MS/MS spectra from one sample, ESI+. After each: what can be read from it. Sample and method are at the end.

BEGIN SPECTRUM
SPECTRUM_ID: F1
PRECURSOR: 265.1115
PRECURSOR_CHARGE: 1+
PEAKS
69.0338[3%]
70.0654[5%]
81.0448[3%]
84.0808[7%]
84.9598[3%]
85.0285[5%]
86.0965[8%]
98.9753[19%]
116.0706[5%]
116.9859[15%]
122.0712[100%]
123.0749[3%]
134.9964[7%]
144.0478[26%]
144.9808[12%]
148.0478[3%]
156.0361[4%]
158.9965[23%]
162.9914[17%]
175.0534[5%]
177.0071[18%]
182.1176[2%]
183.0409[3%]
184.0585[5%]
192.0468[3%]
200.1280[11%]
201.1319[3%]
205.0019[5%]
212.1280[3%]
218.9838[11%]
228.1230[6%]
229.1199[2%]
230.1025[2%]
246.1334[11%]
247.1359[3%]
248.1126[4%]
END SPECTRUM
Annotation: Ion formula C12H17N4OS+; adduct and structure open. Likely class: Diazines. Estimated probability 1.00. tR 0.3 min.
Annotated peaks: 144.0478: C6H10NOS+; 122.0712: C6H8N3+; 86.0965: C5H12N+; 84.0808: C5H10N+; 70.0654: C4H8N+

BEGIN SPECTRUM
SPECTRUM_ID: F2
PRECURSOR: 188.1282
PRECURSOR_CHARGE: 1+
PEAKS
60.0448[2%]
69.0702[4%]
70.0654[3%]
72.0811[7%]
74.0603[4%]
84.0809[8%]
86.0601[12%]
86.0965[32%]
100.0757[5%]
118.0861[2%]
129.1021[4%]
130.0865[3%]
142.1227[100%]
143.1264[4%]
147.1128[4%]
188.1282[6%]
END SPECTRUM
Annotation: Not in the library, but it fragments like 2-methyl-2-(piperidin-1-yl)propanoic acid (CC(C)(C(=O)O)N1CCCCC1) offset by +15.9949 = +O. Likely C9H17NO3, observed as [M+H]+. Suggests an extra oxygen (hydroxylated or oxidized form). The formula is firmer than the structure. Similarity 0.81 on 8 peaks. tR 0.4 min.
Annotated peaks: 188.1282: C9H18NO3+ (precursor); 142.1227: C8H16NO+; 100.0757: C5H10NO+; 86.0965: C5H12N+; 86.0601: C4H8NO+; 84.0809: C5H10N+; 74.0603: C3H8NO+; 70.0654: C4H8N+; 69.0702: C5H9+; 60.0448: C2H6NO+

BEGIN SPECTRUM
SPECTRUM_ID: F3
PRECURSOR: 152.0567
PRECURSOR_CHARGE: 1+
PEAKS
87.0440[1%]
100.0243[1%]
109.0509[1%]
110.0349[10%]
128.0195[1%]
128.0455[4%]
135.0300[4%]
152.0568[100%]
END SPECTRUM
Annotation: Ion formula C5H6N5O+; adduct and structure open. Likely class: Imidazopyrimidines. Estimated probability 1.00. tR 0.4 min.
Annotated peaks: 152.0568: C5H6N5O+ (precursor); 135.0300: C5H3N4O+; 110.0349: C4H4N3O+; 109.0509: C4H5N4+

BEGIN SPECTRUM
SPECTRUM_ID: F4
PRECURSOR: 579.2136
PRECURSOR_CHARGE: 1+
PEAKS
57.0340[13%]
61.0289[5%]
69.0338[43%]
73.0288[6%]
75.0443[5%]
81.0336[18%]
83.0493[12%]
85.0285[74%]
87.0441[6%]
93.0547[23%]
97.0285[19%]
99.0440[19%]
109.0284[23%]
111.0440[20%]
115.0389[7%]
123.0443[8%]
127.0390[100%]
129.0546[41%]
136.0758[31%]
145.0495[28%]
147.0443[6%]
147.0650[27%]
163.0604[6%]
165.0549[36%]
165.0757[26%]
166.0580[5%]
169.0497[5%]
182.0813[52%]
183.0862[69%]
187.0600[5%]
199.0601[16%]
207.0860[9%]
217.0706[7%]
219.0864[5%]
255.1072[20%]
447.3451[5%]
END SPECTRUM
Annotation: Ion C21H39O18+, likely [M+H]+ of C21H38O18; structure open. Estimated probability 0.94. tR 0.3 min.
Annotated peaks: 255.1072: C9H19O8+; 219.0864: C9H15O6+; 217.0706: C9H13O6+; 207.0860: C8H15O6+; 199.0601: C9H11O5+; 187.0600: C8H11O5+; 183.0862: C6H15O6+; 169.0497: C8H9O4+; 165.0757: C6H13O5+; 165.0549: C9H9O3+; 163.0604: C6H11O5+; 147.0650: C6H11O4+; 147.0443: C9H7O2+; 145.0495: C6H9O4+; 129.0546: C6H9O3+; 127.0390: C6H7O3+; 123.0443: C7H7O2+; 115.0389: C5H7O3+; 111.0440: C6H7O2+; 109.0284: C6H5O2+; 99.0440: C5H7O2+; 97.0285: C5H5O2+; 93.0547: C3H9O3+; 87.0441: C4H7O2+; 85.0285: C4H5O2+; 83.0493: C5H7O+; 81.0336: C5H5O+; 75.0443: C3H7O2+; 73.0288: C3H5O2+; 69.0338: C4H5O+; 61.0289: C2H5O2+; 57.0340: C3H5O+

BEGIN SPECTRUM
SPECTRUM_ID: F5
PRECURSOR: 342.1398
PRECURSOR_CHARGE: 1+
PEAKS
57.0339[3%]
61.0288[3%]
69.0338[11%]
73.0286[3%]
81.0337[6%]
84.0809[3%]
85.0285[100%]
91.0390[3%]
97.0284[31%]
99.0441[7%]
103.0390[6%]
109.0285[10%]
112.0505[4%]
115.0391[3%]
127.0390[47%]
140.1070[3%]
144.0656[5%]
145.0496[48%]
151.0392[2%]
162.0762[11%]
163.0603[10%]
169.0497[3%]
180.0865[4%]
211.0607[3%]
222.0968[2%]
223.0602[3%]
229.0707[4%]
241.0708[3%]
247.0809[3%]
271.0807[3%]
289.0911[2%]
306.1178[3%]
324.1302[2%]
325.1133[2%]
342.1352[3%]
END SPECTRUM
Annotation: Ion C12H24NO10+, likely [M+NH4]+ of C12H20O10; structure open. Estimated probability 0.96. tR 0.3 min.
Annotated peaks: 180.0865: C6H14NO5+; 163.0603: C6H11O5+; 162.0762: C6H12NO4+; 145.0496: C6H9O4+; 127.0390: C6H7O3+; 109.0285: C6H5O2+; 103.0390: C4H7O3+; 99.0441: C5H7O2+; 97.0284: C5H5O2+; 85.0285: C4H5O2+; 81.0337: C5H5O+; 69.0338: C4H5O+
Structure candidates for C12H20O10 [M+NH4]+, most likely first: bis-fructose 2',1:2,1'-dianhydride, OCC1OC2(COC3(CO2)OC(CO)C(O)C3O)C(O)C1O: 11%; OCC1OC(O)C(O)C(O)C1OC1OC2COC(C2O)C1O: 10%; OCC1OC2OCC3(OCC(O)C(O)C3O)OC2C(O)C1O: 10%; OCC1OC2OC3C(OC(CO)C(O)C3O)OC2C(O)C1O: 10%; OCC1OC2OCC3(OC(CO)C(O)C3O)OC2C(O)C1O: 9%; something else: 50%

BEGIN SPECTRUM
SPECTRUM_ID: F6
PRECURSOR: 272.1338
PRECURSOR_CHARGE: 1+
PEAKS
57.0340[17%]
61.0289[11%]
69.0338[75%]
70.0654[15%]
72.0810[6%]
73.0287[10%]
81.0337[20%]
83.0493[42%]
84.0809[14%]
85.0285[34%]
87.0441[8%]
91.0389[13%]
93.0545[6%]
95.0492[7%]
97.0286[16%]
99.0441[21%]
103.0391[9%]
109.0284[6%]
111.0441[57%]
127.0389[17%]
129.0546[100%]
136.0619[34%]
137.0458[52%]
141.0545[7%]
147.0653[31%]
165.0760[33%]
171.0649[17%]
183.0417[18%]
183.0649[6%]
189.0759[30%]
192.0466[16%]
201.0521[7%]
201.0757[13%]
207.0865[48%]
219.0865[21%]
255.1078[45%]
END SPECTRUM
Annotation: Ion formula C9H22NO8+; adduct and structure open. Estimated probability 1.00. tR 0.3 min.
Annotated peaks: 255.1078: C9H19O8+; 219.0865: C9H15O6+; 207.0865: C8H15O6+; 201.0757: C9H13O5+; 189.0759: C8H13O5+; 183.0649: C9H11O4+; 171.0649: C8H11O4+; 165.0760: C6H13O5+; 147.0653: C6H11O4+; 141.0545: C7H9O3+; 129.0546: C6H9O3+; 127.0389: C6H7O3+; 111.0441: C6H7O2+; 109.0284: C6H5O2+; 103.0391: C4H7O3+; 99.0441: C5H7O2+; 97.0286: C5H5O2+; 95.0492: C6H7O+; 93.0545: C3H9O3+; 91.0389: C3H7O3+; 87.0441: C4H7O2+; 85.0285: C4H5O2+; 83.0493: C5H7O+; 81.0337: C5H5O+; 73.0287: C3H5O2+; 69.0338: C4H5O+; 61.0289: C2H5O2+; 57.0340: C3H5O+

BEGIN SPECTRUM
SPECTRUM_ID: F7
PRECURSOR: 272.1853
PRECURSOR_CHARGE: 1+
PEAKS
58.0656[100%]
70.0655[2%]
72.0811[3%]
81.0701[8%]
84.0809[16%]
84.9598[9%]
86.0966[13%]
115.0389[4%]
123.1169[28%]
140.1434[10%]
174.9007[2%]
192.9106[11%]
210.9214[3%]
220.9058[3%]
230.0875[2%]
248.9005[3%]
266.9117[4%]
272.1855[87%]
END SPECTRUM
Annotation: Ion C14H26NO4+, likely [M+H]+ of C14H25NO4; structure open. Likely class: Fatty Acyls. Estimated probability 0.95. tR 2.1 min.
Annotated peaks: 272.1855: C14H26NO4+ (precursor); 140.1434: C9H18N+; 123.1169: C9H15+; 115.0389: C5H7O3+; 86.0966: C5H12N+; 84.0809: C5H10N+; 81.0701: C6H9+; 58.0656: C3H8N+
Structure candidates for C14H25NO4 [M+H]+, most likely first: COC(=O)CCC(=O)OC1CC(C)(C)NC(C)(C)C1: 25%; CC1(C)CC(OC(=O)CCCC(=O)O)CC(C)(C)N1: 23%; CC(CC(=O)OC1CC(C)(C)NC(C)(C)C1)C(=O)O: 4%; something else: 48%

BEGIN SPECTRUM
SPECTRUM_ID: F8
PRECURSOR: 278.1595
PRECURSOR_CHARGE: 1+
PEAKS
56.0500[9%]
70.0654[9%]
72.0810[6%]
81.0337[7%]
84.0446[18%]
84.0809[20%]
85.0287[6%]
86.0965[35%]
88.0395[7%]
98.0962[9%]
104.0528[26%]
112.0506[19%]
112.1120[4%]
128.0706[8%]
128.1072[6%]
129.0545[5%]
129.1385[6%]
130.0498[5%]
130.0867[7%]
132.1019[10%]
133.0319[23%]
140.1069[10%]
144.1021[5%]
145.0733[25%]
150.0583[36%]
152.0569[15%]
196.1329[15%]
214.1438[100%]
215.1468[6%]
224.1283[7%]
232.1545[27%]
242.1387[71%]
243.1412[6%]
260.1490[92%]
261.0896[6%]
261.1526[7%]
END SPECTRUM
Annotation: Ion C12H24NO6+, likely [M+H]+ of C12H23NO6; structure open. Estimated probability 0.93. tR 0.4 min.
Annotated peaks: 260.1490: C12H22NO5+; 242.1387: C12H20NO4+; 232.1545: C11H22NO4+; 224.1283: C12H18NO3+; 214.1438: C11H20NO3+; 196.1329: C11H18NO2+; 144.1021: C7H14NO2+; 140.1069: C8H14NO+; 132.1019: C6H14NO2+; 130.0867: C6H12NO2+; 130.0498: C5H8NO3+; 129.0545: C6H9O3+; 128.1072: C7H14NO+; 128.0706: C6H10NO2+; 112.1120: C7H14N+; 98.0962: C6H12N+; 88.0395: C3H6NO2+; 86.0965: C5H12N+; 85.0287: C4H5O2+; 84.0809: C5H10N+; 84.0446: C4H6NO+; 81.0337: C5H5O+; 72.0810: C4H10N+; 70.0654: C4H8N+; 56.0500: C3H6N+

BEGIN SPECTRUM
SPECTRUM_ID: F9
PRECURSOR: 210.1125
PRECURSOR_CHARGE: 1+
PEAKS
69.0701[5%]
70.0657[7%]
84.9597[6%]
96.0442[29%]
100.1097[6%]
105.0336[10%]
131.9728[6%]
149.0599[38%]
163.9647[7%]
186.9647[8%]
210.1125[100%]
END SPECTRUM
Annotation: Ion formula C11H16NO3+; adduct and structure open. Estimated probability 0.96. tR 1.2 min.
Annotated peaks: 210.1125: C11H16NO3+ (precursor); 149.0599: C9H9O2+; 105.0336: C7H5O+; 96.0442: C5H6NO+; 70.0657: C4H8N+; 69.0701: C5H9+
Structure candidates for C11H15NO3 [M+H]+, most likely first: N,N-bis(2-hydroxyethyl)benzamide, O=C(c1ccccc1)N(CCO)CCO: 21%; something else: 79%

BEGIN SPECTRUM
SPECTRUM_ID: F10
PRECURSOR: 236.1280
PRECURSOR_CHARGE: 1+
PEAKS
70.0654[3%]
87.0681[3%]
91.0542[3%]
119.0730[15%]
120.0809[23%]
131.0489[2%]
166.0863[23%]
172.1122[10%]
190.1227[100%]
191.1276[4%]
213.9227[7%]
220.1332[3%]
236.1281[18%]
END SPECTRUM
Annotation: Ion C13H18NO3+, likely [M+H]+ of C13H17NO3; structure open. Likely class: Carboxylic acids and derivatives. Estimated probability 0.98. tR 0.8 min.
Annotated peaks: 236.1281: C13H18NO3+ (precursor); 190.1227: C12H16NO+; 172.1122: C12H14N+; 166.0863: C9H12NO2+; 120.0809: C8H10N+; 119.0730: C8H9N+•
Structure candidates for C13H17NO3 [M+H]+, most likely first: 2-(2-methylpropanoylamino)-3-phenylpropanoic acid, CC(C)C(=O)NC(Cc1ccccc1)C(=O)O: 8%; CC(=O)C(C)NC(Cc1ccccc1)C(=O)O (in silico): 6%; Phe-C4:0, CCCC(=O)NC(Cc1ccccc1)C(=O)O: 5%; something else: 81%

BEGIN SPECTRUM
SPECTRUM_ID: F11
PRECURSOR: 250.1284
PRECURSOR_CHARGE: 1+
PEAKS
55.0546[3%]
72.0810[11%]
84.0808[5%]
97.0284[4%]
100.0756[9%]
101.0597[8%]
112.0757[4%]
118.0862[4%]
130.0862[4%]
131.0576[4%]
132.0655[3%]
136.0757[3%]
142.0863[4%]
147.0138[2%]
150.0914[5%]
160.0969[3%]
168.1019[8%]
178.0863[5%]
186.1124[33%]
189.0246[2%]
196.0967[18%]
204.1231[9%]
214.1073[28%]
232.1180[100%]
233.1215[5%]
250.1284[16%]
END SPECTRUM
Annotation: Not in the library, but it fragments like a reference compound (CC(CO)NC(C=O)C(O)C(O)C(O)CO) offset by +12.0000 = +C. Ion C10H20NO6+, neutral C10H19NO6. Treat the relationship as a lead only. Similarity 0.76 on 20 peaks. tR 0.3 min.
Annotated peaks: 250.1284: C10H20NO6+ (precursor); 232.1180: C10H18NO5+; 214.1073: C10H16NO4+; 196.0967: C10H14NO3+; 186.1124: C9H16NO3+; 178.0863: C10H12NO2+; 168.1019: C9H14NO2+; 150.0914: C9H12NO+; 142.0863: C7H12NO2+; 136.0757: C8H10NO+; 130.0862: C6H12NO2+; 118.0862: C5H12NO2+; 112.0757: C6H10NO+; 100.0756: C5H10NO+; 97.0284: C5H5O2+; 84.0808: C5H10N+

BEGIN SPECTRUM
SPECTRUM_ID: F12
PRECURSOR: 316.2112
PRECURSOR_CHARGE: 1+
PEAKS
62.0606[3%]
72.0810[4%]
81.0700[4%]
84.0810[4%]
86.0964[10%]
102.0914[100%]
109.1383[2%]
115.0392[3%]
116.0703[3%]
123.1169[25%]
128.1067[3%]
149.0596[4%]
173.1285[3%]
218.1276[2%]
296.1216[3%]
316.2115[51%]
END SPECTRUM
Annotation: Ion C16H30NO5+, likely [M+H]+ of C16H29NO5; structure open. Likely class: Fatty Acyls. Estimated probability 0.96. tR 1.8 min.
Annotated peaks: 316.2115: C16H30NO5+ (precursor); 149.0596: C9H9O2+; 123.1169: C9H15+; 102.0914: C5H12NO+; 86.0964: C5H12N+; 81.0700: C6H9+
Structure candidates for C16H29NO5 [M+H]+, most likely first: COC(=O)CCC(=O)OCCN1C(C)(C)CC(O)CC1(C)C: 10%; CC1(C)CC(OC(=O)CCCC(=O)O)CC(C)(C)N1CCO (in silico): 4%; COC(=O)CCC(=O)OC1CC(C)(C)N(CCO)C(C)(C)C1 (in silico): 4%; something else: 82%

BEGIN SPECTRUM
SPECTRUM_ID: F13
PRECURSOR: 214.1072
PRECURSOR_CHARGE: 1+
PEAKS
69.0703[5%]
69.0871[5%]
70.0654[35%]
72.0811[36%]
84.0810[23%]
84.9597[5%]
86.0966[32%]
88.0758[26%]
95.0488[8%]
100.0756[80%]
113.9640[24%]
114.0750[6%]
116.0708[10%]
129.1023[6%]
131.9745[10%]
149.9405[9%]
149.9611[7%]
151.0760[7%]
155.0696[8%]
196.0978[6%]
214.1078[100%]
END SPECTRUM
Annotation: Best ion formula, uncertain: C10H16NO4+. Estimated probability 0.87. tR 0.7 min.
Annotated peaks: 214.1078: C10H16NO4+ (precursor); 196.0978: C10H14NO3+; 155.0696: C8H11O3+; 151.0760: C9H11O2+; 116.0708: C5H10NO2+; 100.0756: C5H10NO+; 95.0488: C6H7O+; 88.0758: C4H10NO+; 86.0966: C5H12N+; 84.0810: C5H10N+; 72.0811: C4H10N+; 70.0654: C4H8N+; 69.0703: C5H9+

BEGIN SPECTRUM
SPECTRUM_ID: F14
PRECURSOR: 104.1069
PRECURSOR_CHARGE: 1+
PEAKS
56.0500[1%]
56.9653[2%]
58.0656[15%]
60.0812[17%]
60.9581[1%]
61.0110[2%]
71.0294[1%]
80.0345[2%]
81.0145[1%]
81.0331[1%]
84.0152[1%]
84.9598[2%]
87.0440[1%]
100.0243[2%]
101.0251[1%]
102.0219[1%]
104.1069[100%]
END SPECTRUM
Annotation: Ion formula C5H14NO+; adduct and structure open. Likely class: Organonitrogen compounds. May be an in-source fragment. Estimated probability 1.00. tR 0.3 min.
Annotated peaks: 104.1069: C5H14NO+ (precursor); 60.0812: C3H10N+; 58.0656: C3H8N+; 56.0500: C3H6N+

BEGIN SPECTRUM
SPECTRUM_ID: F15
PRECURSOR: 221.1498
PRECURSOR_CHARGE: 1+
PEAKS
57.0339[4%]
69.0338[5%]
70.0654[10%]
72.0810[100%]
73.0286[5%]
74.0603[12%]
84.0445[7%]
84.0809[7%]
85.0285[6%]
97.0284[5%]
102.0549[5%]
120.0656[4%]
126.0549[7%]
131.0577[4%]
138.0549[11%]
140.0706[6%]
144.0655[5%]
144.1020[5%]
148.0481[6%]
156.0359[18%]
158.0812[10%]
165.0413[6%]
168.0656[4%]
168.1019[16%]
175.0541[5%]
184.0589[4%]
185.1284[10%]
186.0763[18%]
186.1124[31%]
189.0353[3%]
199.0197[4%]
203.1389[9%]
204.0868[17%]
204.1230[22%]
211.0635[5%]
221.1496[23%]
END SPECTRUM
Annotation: Ion C9H21N2O4+, likely [M+H]+ of C9H20N2O4; structure open. Estimated probability 0.92. tR 0.3 min.
Annotated peaks: 221.1496: C9H21N2O4+ (precursor); 204.1230: C9H18NO4+; 203.1389: C9H19N2O3+; 186.1124: C9H16NO3+; 185.1284: C9H17N2O2+; 168.1019: C9H14NO2+; 158.0812: C7H12NO3+; 144.1020: C7H14NO2+; 144.0655: C6H10NO3+; 140.0706: C7H10NO2+; 126.0549: C6H8NO2+; 120.0656: C4H10NO3+; 102.0549: C4H8NO2+; 97.0284: C5H5O2+; 85.0285: C4H5O2+; 84.0809: C5H10N+; 84.0445: C4H6NO+; 74.0603: C3H8NO+; 73.0286: C3H5O2+; 72.0810: C4H10N+; 70.0654: C4H8N+; 69.0338: C4H5O+; 57.0339: C3H5O+
Structure candidates for C9H20N2O4 [M+H]+, most likely first: NCCCCNCC(=O)C(O)C(O)CO (in silico): 13%; NCCCCNCC1(O)OCC(O)C1O (in silico): 3%; something else: 84%

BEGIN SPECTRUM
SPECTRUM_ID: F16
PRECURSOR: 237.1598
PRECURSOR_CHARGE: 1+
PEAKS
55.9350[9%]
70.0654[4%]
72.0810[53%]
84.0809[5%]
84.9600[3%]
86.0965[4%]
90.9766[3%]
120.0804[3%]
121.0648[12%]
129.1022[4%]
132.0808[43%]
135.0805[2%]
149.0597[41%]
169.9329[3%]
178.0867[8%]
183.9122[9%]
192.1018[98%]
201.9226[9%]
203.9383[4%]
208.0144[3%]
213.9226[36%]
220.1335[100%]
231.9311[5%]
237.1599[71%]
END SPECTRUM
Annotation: Ion formula C13H21N2O2+; adduct and structure open. Estimated probability 0.97. tR 0.7 min.
Annotated peaks: 237.1599: C13H21N2O2+ (precursor); 220.1335: C13H18NO2+; 192.1018: C11H14NO2+; 178.0867: C10H12NO2+; 149.0597: C9H9O2+; 132.0808: C9H10N+; 129.1022: C6H13N2O+; 121.0648: C8H9O+; 86.0965: C5H12N+; 84.0809: C5H10N+; 72.0810: C4H10N+; 70.0654: C4H8N+

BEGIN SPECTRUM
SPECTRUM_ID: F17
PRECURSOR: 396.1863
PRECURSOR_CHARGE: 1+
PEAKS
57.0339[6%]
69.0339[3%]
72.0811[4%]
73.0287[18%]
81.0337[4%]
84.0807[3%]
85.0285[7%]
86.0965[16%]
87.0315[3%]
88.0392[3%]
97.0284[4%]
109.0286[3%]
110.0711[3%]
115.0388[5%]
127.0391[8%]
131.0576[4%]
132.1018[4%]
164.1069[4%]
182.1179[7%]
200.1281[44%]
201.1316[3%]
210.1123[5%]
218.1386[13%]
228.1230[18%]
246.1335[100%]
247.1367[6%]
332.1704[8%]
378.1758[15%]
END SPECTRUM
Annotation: Best ion formula, uncertain: C16H30NO10+. Estimated probability 0.81. tR 0.4 min.
Annotated peaks: 378.1758: C16H28NO9+; 332.1704: C15H26NO7+; 246.1335: C11H20NO5+; 228.1230: C11H18NO4+; 218.1386: C10H20NO4+; 210.1123: C11H16NO3+; 200.1281: C10H18NO3+; 182.1179: C10H16NO2+; 164.1069: C10H14NO+; 132.1018: C6H14NO2+; 127.0391: C6H7O3+; 115.0388: C5H7O3+; 97.0284: C5H5O2+; 86.0965: C5H12N+; 85.0285: C4H5O2+; 73.0287: C3H5O2+; 57.0339: C3H5O+

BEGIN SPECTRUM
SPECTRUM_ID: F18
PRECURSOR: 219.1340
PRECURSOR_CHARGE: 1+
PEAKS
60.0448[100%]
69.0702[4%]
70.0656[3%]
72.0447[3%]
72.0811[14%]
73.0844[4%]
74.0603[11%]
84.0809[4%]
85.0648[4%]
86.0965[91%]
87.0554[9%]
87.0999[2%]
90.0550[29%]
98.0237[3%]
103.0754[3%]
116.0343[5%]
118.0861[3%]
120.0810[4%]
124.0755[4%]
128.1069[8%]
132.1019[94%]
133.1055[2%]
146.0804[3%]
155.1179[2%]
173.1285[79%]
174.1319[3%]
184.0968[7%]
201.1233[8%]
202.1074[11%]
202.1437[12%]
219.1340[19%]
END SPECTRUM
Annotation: [M+H]+, C9H18N2O4, CC(C)CC(NC(=O)C(N)CO)C(=O)O, Serylleucine [level 2] The spectrum does not separate it from Ser-Ile (CCC(C)C(NC(=O)C(N)CO)C(=O)O). Belongs to Organic acids and derivatives / Carboxylic acids and derivatives. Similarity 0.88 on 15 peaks. tR 0.5 min.
Annotated peaks: 219.1340: C9H19N2O4+ (precursor); 201.1233: C9H17N2O3+; 173.1285: C8H17N2O2+; 155.1179: C8H15N2O+; 132.1019: C6H14NO2+; 128.1069: C7H14NO+; 87.0554: C3H7N2O+; 86.0965: C5H12N+; 84.0809: C5H10N+; 74.0603: C3H8NO+; 72.0811: C4H10N+; 70.0656: C4H8N+; 69.0702: C5H9+; 60.0448: C2H6NO+

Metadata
Species: Rattus norvegicus
Acquired on: maXis
Preparation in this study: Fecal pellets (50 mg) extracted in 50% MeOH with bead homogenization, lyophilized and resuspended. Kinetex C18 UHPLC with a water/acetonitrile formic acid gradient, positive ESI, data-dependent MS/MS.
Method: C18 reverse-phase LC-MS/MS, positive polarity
Material: feces
Dataset: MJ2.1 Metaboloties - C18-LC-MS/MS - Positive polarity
Keywords: MJ2.1 metabolites
Repository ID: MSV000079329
